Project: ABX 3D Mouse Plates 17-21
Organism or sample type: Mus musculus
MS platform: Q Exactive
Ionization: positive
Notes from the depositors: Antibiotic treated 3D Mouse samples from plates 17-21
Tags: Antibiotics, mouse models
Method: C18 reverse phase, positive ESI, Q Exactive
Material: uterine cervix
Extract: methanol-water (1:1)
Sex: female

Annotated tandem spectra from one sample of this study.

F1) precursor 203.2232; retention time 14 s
203.223 (rel. 12) [C10H27N4+ (precursor)] 129.139 (rel. 100) [C7H17N2+ from *CCCCNCCCN] 116.071 (rel. 6) 112.112 (rel. 98) 88.087 (rel. 6) 85.028 (rel. 5) 84.081 (rel. 10) [C5H10N+] 72.081 (rel. 5) [C4H10N+] 70.065 (rel. 7) [C4H8N+] 58.066 (rel. 6) [C3H8N+]
Best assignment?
[M+H]+, C10H26N4, NCCCNCCCCNCCCN, Spermine [level 2]

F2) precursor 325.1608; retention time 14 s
325.161 (rel. 10) [C12H25N2O8+ (precursor)] 178.008 (rel. 46) 169.986 (rel. 11) 169.097 (rel. 8) [C8H13N2O2+] 163.108 (rel. 100) [C6H15N2O3+] 145.097 (rel. 32) [C6H13N2O2+] 128.071 (rel. 85) [C6H10NO2+] 104.107 (rel. 35) [C5H14NO+] 100.076 (rel. 22) [C5H10NO+] 82.065 (rel. 8) [C5H8N+]
Annotation?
C12H25N2O8+; most likely C12H24N2O8 as [M+H]+. No structure assigned. Likely class: Carboxylic acids and derivatives.
Structure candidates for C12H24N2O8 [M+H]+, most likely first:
  5-(beta-galactosyloxy)-lysine, NCC(CCC(N)C(=O)O)OC1OC(CO)C(O)C(O)C1O: 0.46
  Galactosylhydroxylysine, NCCCCC(C(=O)O)N(O)C1OC(CO)C(O)C(O)C1O: 0.13
  NCCCCC(NOC1OC(CO)C(O)C(O)C1O)C(=O)O: 0.04
  NCC(O)CCC(NC1OC(CO)C(O)C(O)C1O)C(=O)O: 0.03
  not listed: 0.34

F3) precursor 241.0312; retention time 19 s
241.031 (rel. 25) [C6H13N2O4S2+ (precursor)] 195.026 (rel. 11) [C5H11N2O2S2+] 177.999 (rel. 5) [C5H8NO2S2+] 151.983 (rel. 100) [C3H6NO2S2+] 122.027 (rel. 46) [C3H8NO2S+] 120.011 (rel. 87) [C3H6NO2S+] 84.081 (rel. 5) 74.024 (rel. 44) [C2H4NO2+] 74.006 (rel. 14) [C2H4NS+] 58.066 (rel. 6)
What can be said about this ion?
[M+H]+, C6H12N2O4S2, NC(CSSCC(N)C(=O)O)C(=O)O, Cystine [level 2]. Class: Organic acids and derivatives > Carboxylic acids and derivatives.

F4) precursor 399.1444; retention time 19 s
354.062 (rel. 7) 298.097 (rel. 14) [C11H16N5O3S+] 275.862 (rel. 6) 250.093 (rel. 100) [C10H12N5O3+ from *CC1OC(n2cnc3c(N)ncnc32)C(O)C1O] 220.219 (rel. 6) 136.062 (rel. 80) [C5H6N5+ protonated adenine] 102.055 (rel. 30) [C4H8NO2+] 102.036 (rel. 6) 97.028 (rel. 60) [C5H5O2+] 56.050 (rel. 11)
Identity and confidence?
Neutral formula C15H22N6O5S ([M+H]+); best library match S-adenosyl-L-methionine, SMILES C[S+](CCC(N)C(=O)[O-])CC1OC(n2cnc3c(N)ncnc32)C(O)C1O.

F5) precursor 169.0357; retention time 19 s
169.036 (rel. 100) [C5H5N4O3+ (precursor)] 152.009 (rel. 9) 146.961 (rel. 2) 141.041 (rel. 31) [C4H5N4O2+] 128.951 (rel. 4) 126.030 (rel. 13) [C4H4N3O2+] 98.035 (rel. 4) [C3H4N3O+] 70.040 (rel. 2)
Annotation?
Level 2: Uric acid | C5H4N4O3 | [M+H]+ | O=c1[nH]c(=O)c2[nH]c(=O)[nH]c2[nH]1. Belongs to Imidazopyrimidines.

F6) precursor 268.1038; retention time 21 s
268.104 (rel. 14) [C10H14N5O4+ (precursor)] 250.881 (rel. 4) 172.952 (rel. 8) 137.046 (rel. 10) [C5H5N4O+] 136.062 (rel. 100) [C5H6N5+ protonated adenine]
Best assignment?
C10H13N5O4, seen as [M+H]+; assigned to Adenosine, Nc1ncnc2c1ncn2C1OC(CO)C(O)C1O. Likely class: Purine nucleosides.
Structure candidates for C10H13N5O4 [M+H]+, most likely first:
  Adenosine, Nc1ncnc2c1ncn2C1OC(CO)C(O)C1O: 0.90
  not listed: 0.10

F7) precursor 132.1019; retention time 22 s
90.055 (rel. 100) [C3H8NO2+] 86.097 (rel. 56) [C5H12N+]
Identity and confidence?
C6H14NO2+; most likely C6H13NO2 as [M+H]+. No structure assigned.
Structure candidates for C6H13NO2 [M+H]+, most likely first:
  2-(propan-2-ylamino)propanoic acid, CC(C)NC(C)C(=O)O: 0.05
  Leucine, CC(C)CC(N)C(=O)O: 0.05
  not listed: 0.90

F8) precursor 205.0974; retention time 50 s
189.074 (rel. 5) 188.071 (rel. 100) [C11H10NO2+] 187.917 (rel. 22) 159.092 (rel. 8) [C10H11N2+] 146.060 (rel. 87) [C9H8NO+] 144.081 (rel. 10) [C10H10N+] 132.081 (rel. 7) [C9H10N+] 118.065 (rel. 12) [C8H8N+]
Annotation?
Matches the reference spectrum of Tryptophan. Formula C11H12N2O2, ion [M+H]+, structure NC(Cc1c[nH]c2ccccc12)C(=O)O. Alternative with the same formula: O=C(O)CNCc1c[nH]c2ccccc12.

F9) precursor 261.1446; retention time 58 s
261.145 (rel. 8) [C11H21N2O5+ (precursor)] 244.119 (rel. 8) 237.909 (rel. 31) 198.113 (rel. 9) [C10H16NO3+] 132.102 (rel. 66) [C6H14NO2+] 130.050 (rel. 12) [C5H8NO3+] 86.097 (rel. 100) [C5H12N+] 84.960 (rel. 8) 84.045 (rel. 42) [C4H6NO+] 62.902 (rel. 5)
Best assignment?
[M+H]+ of gamma-Glutamylleucine (C11H20N2O5); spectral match. CC(C)CC(N=C(O)CCC(N)C(=O)O)C(=O)O Regioisomers cannot be ruled out by MS2.

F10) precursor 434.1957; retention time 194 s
341.240 (rel. 7) 287.142 (rel. 66) [C13H23N2O3S+] 202.127 (rel. 9) [C10H20NOS+] 179.048 (rel. 26) 162.021 (rel. 29) [C5H8NO3S+] 159.084 (rel. 100) [C8H15OS+] 127.112 (rel. 27) [C8H15O+] 109.101 (rel. 9) [C8H13+] 99.080 (rel. 8) [C6H11O+] 76.022 (rel. 24) [C2H6NS+]
Identity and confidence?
C18H32N3O7S+; most likely C18H31N3O7S as [M+H]+. No structure assigned. Likely class: Carboxylic acids and derivatives.
Structure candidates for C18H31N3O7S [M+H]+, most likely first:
  CCCCCC(=O)CCSCC(NC(=O)CCC(N)C(=O)O)C(=O)NCC(=O)O (in silico): 0.21
  not listed: 0.79

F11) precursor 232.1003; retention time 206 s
232.101 (rel. 100) [C10H18NO3S+ (precursor)] 214.090 (rel. 38) [C10H16NO2S+] 187.079 (rel. 24) [C9H15O2S+] 186.094 (rel. 24) [C9H16NOS+] 168.084 (rel. 36) [C9H14NS+] 140.107 (rel. 59) [C8H14NO+] 132.011 (rel. 25) [C4H6NO2S+] 110.096 (rel. 31) [C7H12N+] 105.000 (rel. 27) [C3H5O2S+] 86.006 (rel. 47) [C3H4NS+]
Which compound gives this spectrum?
Best ion formula, uncertain: C10H18NO3S+.
Structure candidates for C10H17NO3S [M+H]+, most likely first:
  CCCCCC(=O)C1NC(C(=O)O)CS1 (in silico): 0.17
  not listed: 0.83

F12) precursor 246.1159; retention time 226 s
246.116 (rel. 75) [C11H20NO3S+ (precursor)] 228.105 (rel. 92) [C11H18NO2S+] 218.122 (rel. 13) [C10H20NO2S+] 200.111 (rel. 25) [C10H18NOS+] 173.027 (rel. 27) [C7H9O3S+] 154.123 (rel. 92) [C9H16NO+] 142.123 (rel. 100) [C8H16NO+] 124.112 (rel. 25) [C8H14N+] 105.001 (rel. 12) [C3H5O2S+] 58.995 (rel. 12) [C2H3S+]
Best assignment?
The ion is C11H20NO3S+. Likely class: Carboxylic acids and derivatives.

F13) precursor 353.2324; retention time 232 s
317.211 (rel. 25) [C20H29O3+] 189.163 (rel. 22) [C14H21+] 181.086 (rel. 22) [C10H13O3+] 157.101 (rel. 23) [C12H13+] 129.054 (rel. 48) [C6H9O3+] 111.044 (rel. 91) [C6H7O2+] 101.060 (rel. 100) [C5H9O2+] 93.070 (rel. 21) [C7H9+] 83.049 (rel. 31) [C5H7O+] 55.055 (rel. 24) [C4H7+]
Best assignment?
The ion is C20H33O5+.

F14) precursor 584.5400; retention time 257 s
136.076 (rel. 49) [C8H10NO+] 129.102 (rel. 22) 110.072 (rel. 6) 86.096 (rel. 100) [C5H12N+] 84.081 (rel. 45) [C5H10N+] 84.044 (rel. 33) [C4H6NO+] 72.081 (rel. 38) [C4H10N+] 70.065 (rel. 68) [C4H8N+] 56.050 (rel. 6) [C3H6N+] 55.055 (rel. 11) [C4H7+]
What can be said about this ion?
Formula only (level 4): ion C39H70NO2+; adduct uncertain.

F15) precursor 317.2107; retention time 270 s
317.210 (rel. 100) [C20H29O3+ (precursor)] 299.200 (rel. 86) [C20H27O2+] 281.190 (rel. 40) [C20H25O+] 271.205 (rel. 23) [C19H27O+] 255.174 (rel. 14) [C18H23O+] 239.179 (rel. 13) [C18H23+] 215.144 (rel. 24) [C15H19O+] 183.117 (rel. 13) [C14H15+] 131.086 (rel. 14) [C10H11+] 67.055 (rel. 13) [C5H7+]
What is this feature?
The ion is C20H29O3+.

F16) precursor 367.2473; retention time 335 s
367.248 (rel. 26) [C21H35O5+ (precursor)] 294.215 (rel. 8) 293.211 (rel. 100) [C18H29O3+] 125.096 (rel. 17) [C8H13O+] 107.086 (rel. 15) [C8H11+] 99.081 (rel. 20) [C6H11O+] 97.102 (rel. 19) [C7H13+] 81.070 (rel. 19) [C6H9+] 71.086 (rel. 41) [C5H11+] 67.055 (rel. 15) [C5H7+]
What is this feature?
The ion is C21H35O5+.

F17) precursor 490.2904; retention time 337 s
490.290 (rel. 4) [C22H46NNaO7P+ (precursor)] 431.216 (rel. 42) [C19H37NaO7P+] 285.243 (rel. 4) [C17H33O3+] 146.982 (rel. 17) [C2H5NaO4P+] 104.107 (rel. 100) [C5H14NO+] 86.097 (rel. 15) [C5H12N+]
Best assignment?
LPC 14:0, C22H46NO7P, [M+Na]+ (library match). The spectrum gives chain length, not branching or attachment site. (lysophosphatidylcholine)

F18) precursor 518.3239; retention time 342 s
184.073 (rel. 100) [C5H15NO4P+] 125.000 (rel. 5) [C2H6O4P+] 104.107 (rel. 76) [C5H14NO+] 86.097 (rel. 27) [C5H12N+]
Best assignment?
Lipid: LPC 18:3 (C26H48NO7P, [M+H]+).

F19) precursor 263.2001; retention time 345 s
263.201 (rel. 100) [C17H27O2+ (precursor)] 147.117 (rel. 37) [C11H15+] 133.101 (rel. 45) [C10H13+] 121.101 (rel. 32) [C9H13+] 119.086 (rel. 47) [C9H11+] 107.086 (rel. 36) [C8H11+] 105.070 (rel. 54) [C8H9+] 93.070 (rel. 72) [C7H9+] 81.070 (rel. 36) [C6H9+] 79.054 (rel. 35) [C6H7+]
Identity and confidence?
The ion is C17H27O2+.

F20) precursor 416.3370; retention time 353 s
416.336 (rel. 56) [C23H46NO5+ (precursor)] 119.086 (rel. 10) [C9H11+] 85.028 (rel. 100) [C4H5O2+] 60.081 (rel. 13) [C3H10N+]
Identity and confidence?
CAR 16:0;O, C23H45NO5, [M+H]+; acylcarnitine by its class-specific fragments.

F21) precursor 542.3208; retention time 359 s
542.322 (rel. 4) [C26H50NNaO7P+ (precursor)] 483.248 (rel. 28) [C23H41NaO7P+] 146.982 (rel. 17) [C2H5NaO4P+] 104.107 (rel. 100) [C5H14NO+] 86.096 (rel. 17) [C5H12N+]
Best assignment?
C26H50NNaO7P+; most likely C26H50NO7P as [M+Na]+. No structure assigned. Likely class: Glycerophospholipids.

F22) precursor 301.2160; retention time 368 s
301.215 (rel. 100) [C20H29O2+ (precursor)] 255.882 (rel. 10) 237.909 (rel. 12) 143.085 (rel. 13) [C11H11+] 131.086 (rel. 15) [C10H11+] 129.070 (rel. 12) [C10H9+] 117.070 (rel. 24) [C9H9+] 95.086 (rel. 11) [C7H11+] 91.054 (rel. 11) [C7H7+] 81.070 (rel. 14) [C6H9+]
Which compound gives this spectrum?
The ion is C20H29O2+.

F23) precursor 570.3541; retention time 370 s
570.354 (rel. 5) [C30H53NO7P+ (precursor)] 385.273 (rel. 9) 184.073 (rel. 100) [C5H15NO4P+] 125.000 (rel. 5) [C2H6O4P+] 119.086 (rel. 5) [C9H11+] 106.050 (rel. 14) [C3H8NO3+] 104.107 (rel. 78) [C5H14NO+] 88.039 (rel. 20) [C3H6NO2+] 86.096 (rel. 23) [C5H12N+] 67.054 (rel. 11) [C5H7+]
What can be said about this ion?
lysophosphatidylcholine; LPC 22:5; C30H52NO7P; [M+H]+.

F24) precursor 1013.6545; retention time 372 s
518.321 (rel. 17) [C24H50NNaO7P+] 459.248 (rel. 23) 313.273 (rel. 6) 146.982 (rel. 11) [C2H5NaO4P+] 104.107 (rel. 100) [C5H14NO+] 86.096 (rel. 14) [C5H12N+]
Identity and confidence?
The ion is C48H100N2NaO14P2+. Likely class: Glycerophospholipids.

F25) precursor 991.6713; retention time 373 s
496.339 (rel. 33) [C24H51NO7P+] 478.327 (rel. 6) [C24H49NO6P+] 184.073 (rel. 100) [C5H15NO4P+] 125.000 (rel. 5) [C2H6O4P+] 104.107 (rel. 100) [C5H14NO+] 86.097 (rel. 17) [C5H12N+]
Annotation?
The ion is C48H101N2O14P2+. Likely class: Glycerophospholipids.

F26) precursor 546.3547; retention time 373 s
546.355 (rel. 6) [C28H53NO7P+ (precursor)] 184.073 (rel. 100) [C5H15NO4P+] 125.000 (rel. 8) [C2H6O4P+] 104.107 (rel. 78) [C5H14NO+] 86.096 (rel. 21) [C5H12N+] 60.081 (rel. 6) [C3H10N+]
Best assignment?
lysophosphatidylcholine; LPC 20:3; C28H52NO7P; [M+H]+. Double-bond position and branching are not determined.

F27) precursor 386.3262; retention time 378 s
386.326 (rel. 33) [C22H44NO4+ (precursor)] 327.253 (rel. 4) [C19H35O4+] 259.130 (rel. 5) 85.028 (rel. 100) [C4H5O2+] 60.081 (rel. 11) [C3H10N+]
Identity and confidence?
Fragments are those of a acylcarnitine. Mass fits CAR 15:0, C22H43NO4, as [M+H]+.

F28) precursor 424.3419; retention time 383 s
424.341 (rel. 41) [C25H46NO4+ (precursor)] 85.029 (rel. 100) [C4H5O2+] 83.086 (rel. 6) [C6H11+] 69.070 (rel. 8) [C5H9+] 60.081 (rel. 15) [C3H10N+]
What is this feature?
The ion is C25H46NO4+.

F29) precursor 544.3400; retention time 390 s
485.262 (rel. 47) [C23H43NaO7P+] 432.463 (rel. 5) 432.146 (rel. 5) 384.111 (rel. 6) 292.319 (rel. 5) 178.161 (rel. 5) 151.936 (rel. 5) 146.981 (rel. 7) [C2H5NaO4P+] 104.107 (rel. 100) [C5H14NO+] 86.096 (rel. 25) [C5H12N+]
Which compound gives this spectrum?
C26H52NNaO7P+; most likely C26H52NO7P as [M+Na]+. No structure assigned. Likely class: Glycerophospholipids.

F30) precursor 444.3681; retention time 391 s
444.368 (rel. 45) [C25H50NO5+ (precursor)] 145.049 (rel. 6) [C6H9O4+] 85.028 (rel. 100) [C4H5O2+] 60.081 (rel. 19) [C3H10N+]
Annotation?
acylcarnitine; CAR 18:0;O; C25H49NO5; [M+H]+.
